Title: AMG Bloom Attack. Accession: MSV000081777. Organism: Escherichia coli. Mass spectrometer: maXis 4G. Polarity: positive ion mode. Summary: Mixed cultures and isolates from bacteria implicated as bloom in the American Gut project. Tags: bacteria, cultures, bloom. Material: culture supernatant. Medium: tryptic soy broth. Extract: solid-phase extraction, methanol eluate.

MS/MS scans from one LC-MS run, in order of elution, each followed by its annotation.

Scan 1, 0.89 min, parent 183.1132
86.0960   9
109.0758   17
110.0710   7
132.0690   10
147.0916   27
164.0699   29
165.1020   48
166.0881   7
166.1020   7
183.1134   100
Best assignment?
The ion is C9H15N2O2+. (p = 0.99).
Annotated peaks: 86.0960: C5H12N+ loss of C4H3NO2; 109.0758: C6H9N2+ loss of C3H6O2; 147.0916: C9H11N2+ loss of 2 H2O; 165.1020: C9H13N2O+ loss of H2O; 183.1134: precursor

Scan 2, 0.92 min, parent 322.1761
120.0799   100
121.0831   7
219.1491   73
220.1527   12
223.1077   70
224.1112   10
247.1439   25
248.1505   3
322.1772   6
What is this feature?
The ion is C16H24N3O4+. Class: Polypeptides. May be an in-source fragment. (p = 1.00).
Annotated peaks: 120.0799: C8H10N+; 219.1491: C13H19N2O+; 223.1077: C11H15N2O3+ loss of C5H9NO; 247.1439: C14H19N2O2+ loss of C2H5NO2; 322.1772: precursor

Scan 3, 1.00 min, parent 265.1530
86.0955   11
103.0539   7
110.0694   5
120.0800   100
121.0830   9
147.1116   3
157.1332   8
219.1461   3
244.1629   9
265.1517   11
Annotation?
Phenylalanylvaline, CC(C)C(NC(=O)C(N)Cc1ccccc1)C(=O)O or a close isomer (C14H20N2O3, [M+H]+). Class: Carboxylic acids and derivatives. (p = 0.91).
Annotated peaks: 86.0955: C5H12N+; 103.0539: C8H7+; 120.0800: C8H10N+; 157.1332: C8H17N2O+; 265.1517: precursor
Structure candidates for C14H20N2O3 [M+H]+, most likely first: Phenylalanylvaline, CC(C)C(NC(=O)C(N)Cc1ccccc1)C(=O)O 0.91; other 0.09

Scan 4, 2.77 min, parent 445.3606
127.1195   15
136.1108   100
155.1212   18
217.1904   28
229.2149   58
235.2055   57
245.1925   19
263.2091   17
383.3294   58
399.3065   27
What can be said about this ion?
Unknown.

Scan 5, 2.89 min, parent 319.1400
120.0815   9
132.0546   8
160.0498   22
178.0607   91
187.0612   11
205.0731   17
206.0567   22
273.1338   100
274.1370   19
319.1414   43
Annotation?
Ion C15H19N4O4+, likely [M+H]+ of C15H18N4O4; structure open. (p = 0.96).
Annotated peaks: 120.0815: C8H10N+; 132.0546: C7H6N3+; 160.0498: C8H6N3O+; 178.0607: C8H8N3O2+; 187.0612: C9H7N4O+; 273.1338: C14H17N4O2+ loss of CH2O2; 319.1414: precursor
